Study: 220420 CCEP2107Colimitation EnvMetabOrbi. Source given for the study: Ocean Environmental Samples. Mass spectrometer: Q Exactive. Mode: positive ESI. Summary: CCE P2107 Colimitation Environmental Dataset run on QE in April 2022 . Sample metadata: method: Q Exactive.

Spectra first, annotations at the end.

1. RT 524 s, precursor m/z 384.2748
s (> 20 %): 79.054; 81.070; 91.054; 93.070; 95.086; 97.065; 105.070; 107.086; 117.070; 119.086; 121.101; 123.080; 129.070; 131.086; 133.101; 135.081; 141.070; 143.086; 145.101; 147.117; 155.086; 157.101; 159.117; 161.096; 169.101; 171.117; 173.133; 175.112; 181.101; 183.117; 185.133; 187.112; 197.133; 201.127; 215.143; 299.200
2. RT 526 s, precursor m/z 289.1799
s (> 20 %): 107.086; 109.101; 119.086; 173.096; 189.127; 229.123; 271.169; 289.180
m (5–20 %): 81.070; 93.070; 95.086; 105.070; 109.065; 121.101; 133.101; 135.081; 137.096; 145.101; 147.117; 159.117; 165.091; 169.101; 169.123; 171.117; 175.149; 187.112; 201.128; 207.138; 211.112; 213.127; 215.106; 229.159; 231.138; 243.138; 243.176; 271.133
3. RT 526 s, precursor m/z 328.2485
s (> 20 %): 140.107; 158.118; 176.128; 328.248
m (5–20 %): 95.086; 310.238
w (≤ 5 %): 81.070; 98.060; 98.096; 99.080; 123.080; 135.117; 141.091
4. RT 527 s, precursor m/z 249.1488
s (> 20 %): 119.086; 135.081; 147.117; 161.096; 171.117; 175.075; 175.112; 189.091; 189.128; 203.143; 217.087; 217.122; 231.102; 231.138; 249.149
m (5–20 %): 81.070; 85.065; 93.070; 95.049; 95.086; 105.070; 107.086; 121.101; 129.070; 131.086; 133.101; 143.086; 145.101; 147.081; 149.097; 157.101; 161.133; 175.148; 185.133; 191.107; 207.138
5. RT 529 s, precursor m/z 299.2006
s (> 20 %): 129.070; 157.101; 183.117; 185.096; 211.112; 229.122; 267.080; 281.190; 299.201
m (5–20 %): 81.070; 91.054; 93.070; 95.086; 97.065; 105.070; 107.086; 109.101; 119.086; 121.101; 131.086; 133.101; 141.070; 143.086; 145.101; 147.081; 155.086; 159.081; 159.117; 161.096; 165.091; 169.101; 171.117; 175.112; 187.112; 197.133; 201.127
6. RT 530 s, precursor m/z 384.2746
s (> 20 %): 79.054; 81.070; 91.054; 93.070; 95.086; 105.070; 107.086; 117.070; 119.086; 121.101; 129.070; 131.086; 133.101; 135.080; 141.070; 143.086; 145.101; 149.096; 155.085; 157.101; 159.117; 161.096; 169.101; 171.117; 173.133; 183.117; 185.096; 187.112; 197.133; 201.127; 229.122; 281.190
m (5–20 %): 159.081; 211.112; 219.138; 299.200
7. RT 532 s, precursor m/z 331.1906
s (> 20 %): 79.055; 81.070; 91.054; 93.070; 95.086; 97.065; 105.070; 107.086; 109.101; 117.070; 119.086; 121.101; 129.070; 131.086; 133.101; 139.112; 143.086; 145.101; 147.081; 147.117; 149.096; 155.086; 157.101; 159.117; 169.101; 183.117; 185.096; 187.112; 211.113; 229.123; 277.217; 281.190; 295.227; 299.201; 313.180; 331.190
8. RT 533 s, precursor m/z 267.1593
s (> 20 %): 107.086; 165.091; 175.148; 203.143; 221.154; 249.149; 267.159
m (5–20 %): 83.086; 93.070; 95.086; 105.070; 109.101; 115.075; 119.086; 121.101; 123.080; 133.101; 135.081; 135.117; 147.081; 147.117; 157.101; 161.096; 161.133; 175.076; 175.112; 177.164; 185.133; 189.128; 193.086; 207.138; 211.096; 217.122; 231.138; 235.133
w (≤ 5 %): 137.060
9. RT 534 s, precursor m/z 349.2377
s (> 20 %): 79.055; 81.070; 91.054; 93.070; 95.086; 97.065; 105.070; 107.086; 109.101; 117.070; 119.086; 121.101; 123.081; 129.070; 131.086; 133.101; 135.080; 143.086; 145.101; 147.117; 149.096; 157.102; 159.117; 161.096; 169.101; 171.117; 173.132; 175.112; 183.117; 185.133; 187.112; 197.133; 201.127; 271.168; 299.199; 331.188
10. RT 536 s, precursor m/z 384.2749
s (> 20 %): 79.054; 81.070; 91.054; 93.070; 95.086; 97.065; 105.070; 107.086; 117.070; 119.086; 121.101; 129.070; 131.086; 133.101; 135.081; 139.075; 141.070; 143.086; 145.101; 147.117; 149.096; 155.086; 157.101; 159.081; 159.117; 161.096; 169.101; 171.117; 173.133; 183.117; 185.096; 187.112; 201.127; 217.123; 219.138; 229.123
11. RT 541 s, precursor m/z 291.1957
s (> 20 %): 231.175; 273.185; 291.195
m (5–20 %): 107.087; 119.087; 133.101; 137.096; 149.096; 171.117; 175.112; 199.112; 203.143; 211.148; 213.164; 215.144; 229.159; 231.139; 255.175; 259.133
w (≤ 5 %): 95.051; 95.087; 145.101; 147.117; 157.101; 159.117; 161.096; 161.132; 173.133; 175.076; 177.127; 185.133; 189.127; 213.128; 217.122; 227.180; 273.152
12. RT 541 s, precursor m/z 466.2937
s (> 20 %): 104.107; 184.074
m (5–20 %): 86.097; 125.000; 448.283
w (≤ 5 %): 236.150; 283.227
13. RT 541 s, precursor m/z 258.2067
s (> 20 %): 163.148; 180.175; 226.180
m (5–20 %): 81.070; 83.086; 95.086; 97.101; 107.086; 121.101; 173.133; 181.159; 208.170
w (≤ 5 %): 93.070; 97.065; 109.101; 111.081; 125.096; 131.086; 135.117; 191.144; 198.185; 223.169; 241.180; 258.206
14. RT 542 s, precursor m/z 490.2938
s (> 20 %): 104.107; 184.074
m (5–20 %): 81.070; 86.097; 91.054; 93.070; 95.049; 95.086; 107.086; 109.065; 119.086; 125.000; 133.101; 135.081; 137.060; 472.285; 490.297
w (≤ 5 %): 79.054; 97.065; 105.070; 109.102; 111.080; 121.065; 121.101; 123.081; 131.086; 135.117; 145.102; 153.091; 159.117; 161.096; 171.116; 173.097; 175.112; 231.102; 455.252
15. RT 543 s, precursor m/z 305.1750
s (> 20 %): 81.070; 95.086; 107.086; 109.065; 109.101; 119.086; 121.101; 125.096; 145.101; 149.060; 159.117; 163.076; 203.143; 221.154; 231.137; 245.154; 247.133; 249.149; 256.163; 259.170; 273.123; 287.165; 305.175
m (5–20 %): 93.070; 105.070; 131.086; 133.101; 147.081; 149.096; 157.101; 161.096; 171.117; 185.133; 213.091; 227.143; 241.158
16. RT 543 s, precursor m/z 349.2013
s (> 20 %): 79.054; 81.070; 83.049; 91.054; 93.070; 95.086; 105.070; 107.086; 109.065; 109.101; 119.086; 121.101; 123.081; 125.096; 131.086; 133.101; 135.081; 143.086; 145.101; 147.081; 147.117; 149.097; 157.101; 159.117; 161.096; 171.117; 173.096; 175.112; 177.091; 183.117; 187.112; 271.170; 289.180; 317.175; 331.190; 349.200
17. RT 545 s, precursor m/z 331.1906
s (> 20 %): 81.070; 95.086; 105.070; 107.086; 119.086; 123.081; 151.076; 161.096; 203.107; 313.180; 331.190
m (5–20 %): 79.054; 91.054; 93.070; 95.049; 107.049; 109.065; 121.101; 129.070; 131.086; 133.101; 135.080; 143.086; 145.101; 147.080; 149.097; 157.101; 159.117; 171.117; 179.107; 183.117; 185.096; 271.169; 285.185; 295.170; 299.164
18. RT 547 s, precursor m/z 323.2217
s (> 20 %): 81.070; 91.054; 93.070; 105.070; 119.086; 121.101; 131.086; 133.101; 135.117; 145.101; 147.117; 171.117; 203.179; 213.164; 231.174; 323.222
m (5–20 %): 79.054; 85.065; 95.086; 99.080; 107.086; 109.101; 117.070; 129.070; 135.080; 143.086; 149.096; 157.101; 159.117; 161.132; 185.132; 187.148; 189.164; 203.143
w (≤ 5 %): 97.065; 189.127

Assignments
1 (384.2748): The ion is C21H38NO5+.
Peaks:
  299.200: C20H27O2+ (loss of CH11NO3)
  201.127: C14H17O+
  197.133: C15H17+
  187.112: C13H15O+
  185.133: C14H17+
  183.117: C14H15+
  181.101: C14H13+
  175.112: C12H15O+
  173.133: C13H17+
  171.117: C13H15+
  169.101: C13H13+
  161.096: C11H13O+
  159.117: C12H15+
  157.101: C12H13+
  155.086: C12H11+
  147.117: C11H15+
  145.101: C11H13+
  143.086: C11H11+
  141.070: C11H9+
  135.081: C9H11O+
  133.101: C10H13+
  131.086: C10H11+
  129.070: C10H9+
  123.080: C8H11O+
  121.101: C9H13+
  119.086: C9H11+
  117.070: C9H9+
  107.086: C8H11+
  105.070: C8H9+
  97.065: C6H9O+
  95.086: C7H11+
  93.070: C7H9+
  91.054: C7H7+
  81.070: C6H9+
  79.054: C6H7+
2 (289.1799): The ion is C18H25O3+.
Peaks:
  289.180: C18H25O3+ precursor
  271.169: C18H23O2+ (loss of H2O)
  243.138: C16H19O2+ (loss of C2H6O)
  231.138: C15H19O2+ (loss of C3H6O)
  229.159: C16H21O+ (loss of C2H4O2)
  229.123: C15H17O2+ (loss of C3H8O)
  215.106: C14H15O2+ (loss of C4H10O)
  213.127: C15H17O+ (loss of C3H8O2)
  211.112: C15H15O+ (loss of C3H10O2)
  207.138: C13H19O2+ (loss of C5H6O)
  201.128: C14H17O+ (loss of C4H8O2)
  189.127: C13H17O+
  187.112: C13H15O+
  175.149: C13H19+
  173.096: C12H13O+
  171.117: C13H15+
  169.123: C10H17O2+
  169.101: C13H13+
  165.091: C10H13O2+
  159.117: C12H15+
  147.117: C11H15+
  145.101: C11H13+
  137.096: C9H13O+
  135.081: C9H11O+
  133.101: C10H13+
  121.101: C9H13+
  119.086: C9H11+
  109.101: C8H13+
  109.065: C7H9O+
  107.086: C8H11+
  105.070: C8H9+
  95.086: C7H11+
  93.070: C7H9+
  81.070: C6H9+
3 (328.2485): C18H33NO4, [M+H]+: CC(C)CC1NC(=O)CCCCCCCC(C)OC(=O)CC1O or an isomer (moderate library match).
Peaks:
  328.248: C18H34NO4+ precursor
  310.238: C18H32NO3+ (loss of H2O)
  176.128: C8H18NO3+
  158.118: C8H16NO2+
  140.107: C8H14NO+
  135.117: C10H15+
  123.080: C8H11O+
4 (249.1488): The ion is C15H21O3+.
Peaks:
  249.149: C15H21O3+ precursor
  231.138: C15H19O2+ (loss of H2O)
  217.122: C14H17O2+ (loss of CH4O)
  207.138: C13H19O2+ (loss of C2H2O)
  203.143: C14H19O+ (loss of CH2O2)
  191.107: C12H15O2+ (loss of C3H6O)
  189.128: C13H17O+ (loss of C2H4O2)
  189.091: C12H13O2+ (loss of C3H8O)
  185.133: C14H17+ (loss of CH2O2 + H2O)
  175.148: C13H19+ (loss of C2H2O3)
  175.112: C12H15O+ (loss of C3H6O2)
  175.075: C11H11O2+ (loss of C4H10O)
  171.117: C13H15+ (loss of C2H6O3)
  161.133: C12H17+ (loss of C3H4O3)
  161.096: C11H13O+ (loss of C4H8O2)
  157.101: C12H13+ (loss of C3H8O3)
  149.097: C10H13O+
  147.117: C11H15+
  147.081: C10H11O+
  145.101: C11H13+
  143.086: C11H11+
  135.081: C9H11O+
  133.101: C10H13+
  131.086: C10H11+
  129.070: C10H9+
  121.101: C9H13+
  119.086: C9H11+
  107.086: C8H11+
  105.070: C8H9+
  95.086: C7H11+
  95.049: C6H7O+
  93.070: C7H9+
  85.065: C5H9O+
  81.070: C6H9+
5 (299.2006): The ion is C20H27O2+. Possibly an in-source product of 6.
Peaks:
  299.201: C20H27O2+ precursor
  281.190: C20H25O+ (loss of H2O)
  229.122: C15H17O2+ (loss of C5H10)
  211.112: C15H15O+ (loss of C5H12O)
  201.127: C14H17O+ (loss of C6H10O)
  197.133: C15H17+
  187.112: C13H15O+
  185.096: C13H13O+
  183.117: C14H15+
  175.112: C12H15O+
  171.117: C13H15+
  169.101: C13H13+
  165.091: C10H13O2+
  161.096: C11H13O+
  159.117: C12H15+
  159.081: C11H11O+
  157.101: C12H13+
  155.086: C12H11+
  147.081: C10H11O+
  145.101: C11H13+
  143.086: C11H11+
  141.070: C11H9+
  133.101: C10H13+
  131.086: C10H11+
  129.070: C10H9+
  121.101: C9H13+
  119.086: C9H11+
  109.101: C8H13+
  107.086: C8H11+
  105.070: C8H9+
  97.065: C6H9O+
  95.086: C7H11+
  93.070: C7H9+
  91.054: C7H7+
  81.070: C6H9+
6 (384.2746): The ion is C21H38NO5+.
Peaks:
  299.200: C20H27O2+ (loss of CH11NO3)
  281.190: C20H25O+
  211.112: C15H15O+
  201.127: C14H17O+
  197.133: C15H17+
  187.112: C13H15O+
  185.096: C13H13O+
  183.117: C14H15+
  173.133: C13H17+
  171.117: C13H15+
  169.101: C13H13+
  161.096: C11H13O+
  159.117: C12H15+
  159.081: C11H11O+
  157.101: C12H13+
  155.085: C12H11+
  149.096: C10H13O+
  145.101: C11H13+
  143.086: C11H11+
  141.070: C11H9+
  135.080: C9H11O+
  133.101: C10H13+
  131.086: C10H11+
  129.070: C10H9+
  121.101: C9H13+
  119.086: C9H11+
  117.070: C9H9+
  107.086: C8H11+
  105.070: C8H9+
  95.086: C7H11+
  93.070: C7H9+
  91.054: C7H7+
  81.070: C6H9+
  79.054: C6H7+
7 (331.1906): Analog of 9-hydroxy-1,4a-dimethyl-7-propan-2-yl-2,3,4,9,10,10a-hexahydrophenanthrene-1-carboxylic acid (CC(C)c1ccc2c(c1)C(O)CC1C(C)(C(=O)O)CCCC21C); mass difference +13.9793, +O -H2. Formula C20H26O4, [M+H]+. The formula is firmer than the structure. Co-elutes with 9, which gives this ion as a fragment: possibly formed in the source.
Peaks:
  331.190: C20H27O4+ precursor
  211.113: C15H15O+
  187.112: C13H15O+
  185.096: C13H13O+
  183.117: C14H15+
  169.101: C13H13+
  159.117: C12H15+
  157.101: C12H13+
  155.086: C12H11+
  149.096: C10H13O+
  147.117: C11H15+
  147.081: C10H11O+
  145.101: C11H13+
  143.086: C11H11+
  133.101: C10H13+
  131.086: C10H11+
  129.070: C10H9+
  121.101: C9H13+
  119.086: C9H11+
  117.070: C9H9+
  109.101: C8H13+
  107.086: C8H11+
  105.070: C8H9+
  95.086: C7H11+
  93.070: C7H9+
  91.054: C7H7+
  81.070: C6H9+
  79.055: C6H7+
8 (267.1593): C15H23O4+; most likely C15H22O4 as [M+H]+. No structure assigned.
Peaks:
  267.159: C15H23O4+ precursor
  249.149: C15H21O3+ (loss of H2O)
  235.133: C14H19O3+ (loss of CH4O)
  231.138: C15H19O2+ (loss of 2 H2O)
  221.154: C14H21O2+ (loss of CH2O2)
  217.122: C14H17O2+ (loss of CH6O2)
  211.096: C11H15O4+ (loss of C4H8)
  207.138: C13H19O2+ (loss of C2H4O2)
  203.143: C14H19O+ (loss of CH2O2 + H2O)
  193.086: C11H13O3+ (loss of C4H10O)
  189.128: C13H17O+ (loss of C2H6O3)
  185.133: C14H17+ (loss of CH6O4)
  177.164: C13H21+ (loss of C2H2O4)
  175.148: C13H19+ (loss of C2H4O4)
  175.112: C12H15O+ (loss of C3H8O3)
  165.091: C10H13O2+
  161.133: C12H17+
  161.096: C11H13O+
  157.101: C12H13+
  147.117: C11H15+
  147.081: C10H11O+
  137.060: C8H9O2+
  135.117: C10H15+
  135.081: C9H11O+
  133.101: C10H13+
  123.080: C8H11O+
  121.101: C9H13+
  119.086: C9H11+
  115.075: C6H11O2+
  109.101: C8H13+
  107.086: C8H11+
  105.070: C8H9+
  95.086: C7H11+
  93.070: C7H9+
  83.086: C6H11+
9 (349.2377): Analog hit: 7-hydroxy-1,4a-dimethyl-9-oxo-7-propan-2-yl-2,3,4,4b,5,6,10,10a-octahydrophenanthrene-1-carboxylic acid | CC(C)C1(O)C=C2C(=O)CC3C(C)(C(=O)O)CCCC3(C)C2CC1 | [M+H]+ | delta +14.0157 | +CH2. Formula C21H32O4, [M+H]+. The formula is firmer than the structure.
Peaks:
  185.133: C14H17+
  183.117: C14H15+
  175.112: C12H15O+
  173.132: C13H17+
  171.117: C13H15+
  169.101: C13H13+
  161.096: C11H13O+
  159.117: C12H15+
  157.102: C12H13+
  149.096: C10H13O+
  147.117: C11H15+
  145.101: C11H13+
  143.086: C11H11+
  135.080: C9H11O+
  133.101: C10H13+
  131.086: C10H11+
  129.070: C10H9+
  123.081: C8H11O+
  121.101: C9H13+
  119.086: C9H11+
  117.070: C9H9+
  109.101: C8H13+
  107.086: C8H11+
  105.070: C8H9+
  97.065: C6H9O+
  95.086: C7H11+
  93.070: C7H9+
  91.054: C7H7+
  81.070: C6H9+
  79.055: C6H7+
10 (384.2749): C21H38NO5+; most likely C21H34O5 as [M+NH4]+. No structure assigned.
Peaks:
  201.127: C14H17O+
  187.112: C13H15O+
  185.096: C13H13O+
  183.117: C14H15+
  173.133: C13H17+
  171.117: C13H15+
  169.101: C13H13+
  161.096: C11H13O+
  159.117: C12H15+
  159.081: C11H11O+
  157.101: C12H13+
  155.086: C12H11+
  149.096: C10H13O+
  147.117: C11H15+
  145.101: C11H13+
  143.086: C11H11+
  141.070: C11H9+
  139.075: C8H11O2+
  135.081: C9H11O+
  133.101: C10H13+
  131.086: C10H11+
  129.070: C10H9+
  121.101: C9H13+
  119.086: C9H11+
  117.070: C9H9+
  107.086: C8H11+
  105.070: C8H9+
  97.065: C6H9O+
  95.086: C7H11+
  93.070: C7H9+
  91.054: C7H7+
  81.070: C6H9+
  79.054: C6H7+
11 (291.1957): C18H27O3+; most likely C18H26O3 as [M+H]+. No structure assigned.
Peaks:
  291.195: C18H27O3+ precursor
  273.185: C18H25O2+ (loss of H2O)
  255.175: C18H23O+ (loss of 2 H2O)
  231.175: C16H23O+ (loss of C2H4O2)
  231.139: C15H19O2+ (loss of C3H8O)
  229.159: C16H21O+ (loss of C2H6O2)
  227.180: C17H23+ (loss of CH2O2 + H2O)
  217.122: C14H17O2+ (loss of C4H10O)
  215.144: C15H19O+ (loss of C3H8O2)
  213.164: C16H21+ (loss of C2H6O3)
  211.148: C16H19+ (loss of C2H8O3)
  203.143: C14H19O+ (loss of C4H8O2)
  189.127: C13H17O+
  175.112: C12H15O+
  173.133: C13H17+
  171.117: C13H15+
  161.132: C12H17+
  157.101: C12H13+
  149.096: C10H13O+
  137.096: C9H13O+
  133.101: C10H13+
12 (466.2937): Fragments are those of a lysophosphatidylcholine. Mass fits LPC 14:1, C22H44NO7P, as [M+H]+.
Peaks:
  448.283: C22H43NO6P+ (loss of H2O)
  184.074: C5H15NO4P+
  125.000: C2H6O4P+
  104.107: C5H14NO+
  86.097: C5H12N+
13 (258.2067): The ion is C14H28NO3+.
Peaks:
  258.206: C14H28NO3+ precursor
  226.180: C13H24NO2+ (loss of CH4O)
  208.170: C13H22NO+ (loss of CH6O2)
  181.159: C12H21O+ (loss of C2H7NO2)
  180.175: C12H22N+ (loss of C2H6O3)
  173.133: C13H17+ (loss of CH11NO3)
  163.148: C12H19+ (loss of C2H9NO3)
  121.101: C9H13+
  107.086: C8H11+
  97.101: C7H13+
  95.086: C7H11+
  83.086: C6H11+
  81.070: C6H9+
14 (490.2938): Fragments are those of a lysophosphatidylcholine. Mass fits LPC 16:3, C24H44NO7P, as [M+H]+.
Peaks:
  490.297: C24H45NO7P+ precursor
  184.074: C5H15NO4P+
  171.116: C13H15+
  161.096: C11H13O+
  153.091: C9H13O2+
  145.102: C11H13+
  137.060: C8H9O2+
  135.117: C10H15+
  135.081: C9H11O+
  133.101: C10H13+
  125.000: C2H6O4P+
  123.081: C8H11O+
  121.101: C9H13+
  119.086: C9H11+
  111.080: C7H11O+
  109.102: C8H13+
  109.065: C7H9O+
  107.086: C8H11+
  105.070: C8H9+
  104.107: C5H14NO+
  95.086: C7H11+
  95.049: C6H7O+
  93.070: C7H9+
  91.054: C7H7+
  86.097: C5H12N+
  81.070: C6H9+
  79.054: C6H7+
15 (305.1750): The ion is C18H25O4+.
Peaks:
  305.175: C18H25O4+ precursor
  287.165: C18H23O3+ (loss of H2O)
  259.170: C17H23O2+ (loss of CH2O2)
  249.149: C15H21O3+ (loss of C3H4O)
  247.133: C15H19O3+ (loss of C3H6O)
  245.154: C16H21O2+ (loss of C2H4O2)
  241.158: C17H21O+ (loss of CH2O2 + H2O)
  227.143: C16H19O+ (loss of C2H6O3)
  221.154: C14H21O2+ (loss of C4H4O2)
  203.143: C14H19O+
  185.133: C14H17+
  171.117: C13H15+
  163.076: C10H11O2+
  161.096: C11H13O+
  159.117: C12H15+
  157.101: C12H13+
  149.096: C10H13O+
  149.060: C9H9O2+
  147.081: C10H11O+
  145.101: C11H13+
  133.101: C10H13+
  131.086: C10H11+
  125.096: C8H13O+
  121.101: C9H13+
  119.086: C9H11+
  109.101: C8H13+
  109.065: C7H9O+
  107.086: C8H11+
  105.070: C8H9+
  95.086: C7H11+
  93.070: C7H9+
  81.070: C6H9+
16 (349.2013): C20H29O5+; most likely C20H28O5 as [M+H]+. No structure assigned.
Peaks:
  349.200: C20H29O5+ precursor
  331.190: C20H27O4+ (loss of H2O)
  317.175: C19H25O4+ (loss of CH4O)
  289.180: C18H25O3+ (loss of C2H4O2)
  271.170: C18H23O2+ (loss of C2H6O3)
  187.112: C13H15O+
  183.117: C14H15+
  177.091: C11H13O2+
  175.112: C12H15O+
  173.096: C12H13O+
  171.117: C13H15+
  161.096: C11H13O+
  159.117: C12H15+
  157.101: C12H13+
  149.097: C10H13O+
  147.117: C11H15+
  147.081: C10H11O+
  145.101: C11H13+
  143.086: C11H11+
  135.081: C9H11O+
  133.101: C10H13+
  131.086: C10H11+
  125.096: C8H13O+
  123.081: C8H11O+
  121.101: C9H13+
  119.086: C9H11+
  109.101: C8H13+
  109.065: C7H9O+
  107.086: C8H11+
  105.070: C8H9+
  95.086: C7H11+
  93.070: C7H9+
  91.054: C7H7+
  83.049: C5H7O+
  81.070: C6H9+
  79.054: C6H7+
17 (331.1906): The ion is C20H27O4+.
Peaks:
  331.190: C20H27O4+ precursor
  313.180: C20H25O3+ (loss of H2O)
  299.164: C19H23O3+ (loss of CH4O)
  295.170: C20H23O2+ (loss of 2 H2O)
  285.185: C19H25O2+ (loss of CH2O2)
  271.169: C18H23O2+ (loss of C2H4O2)
  203.107: C13H15O2+
  185.096: C13H13O+
  183.117: C14H15+
  179.107: C11H15O2+
  171.117: C13H15+
  161.096: C11H13O+
  159.117: C12H15+
  157.101: C12H13+
  151.076: C9H11O2+
  149.097: C10H13O+
  147.080: C10H11O+
  145.101: C11H13+
  143.086: C11H11+
  135.080: C9H11O+
  133.101: C10H13+
  131.086: C10H11+
  129.070: C10H9+
  123.081: C8H11O+
  121.101: C9H13+
  119.086: C9H11+
  109.065: C7H9O+
  107.086: C8H11+
  107.049: C7H7O+
  105.070: C8H9+
  95.086: C7H11+
  95.049: C6H7O+
  93.070: C7H9+
  91.054: C7H7+
  81.070: C6H9+
  79.054: C6H7+
18 (323.2217): The ion is C19H31O4+.
Peaks:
  323.222: C19H31O4+ precursor
  231.174: C16H23O+ (loss of C3H8O3)
  213.164: C16H21+
  203.179: C15H23+
  203.143: C14H19O+
  189.164: C14H21+
  189.127: C13H17O+
  187.148: C14H19+
  171.117: C13H15+
  161.132: C12H17+
  159.117: C12H15+
  157.101: C12H13+
  149.096: C10H13O+
  147.117: C11H15+
  145.101: C11H13+
  143.086: C11H11+
  135.117: C10H15+
  135.080: C9H11O+
  133.101: C10H13+
  131.086: C10H11+
  129.070: C10H9+
  121.101: C9H13+
  119.086: C9H11+
  117.070: C9H9+
  109.101: C8H13+
  107.086: C8H11+
  105.070: C8H9+
  99.080: C6H11O+
  97.065: C6H9O+
  95.086: C7H11+
  93.070: C7H9+
  91.054: C7H7+
  85.065: C5H9O+
  81.070: C6H9+
  79.054: C6H7+
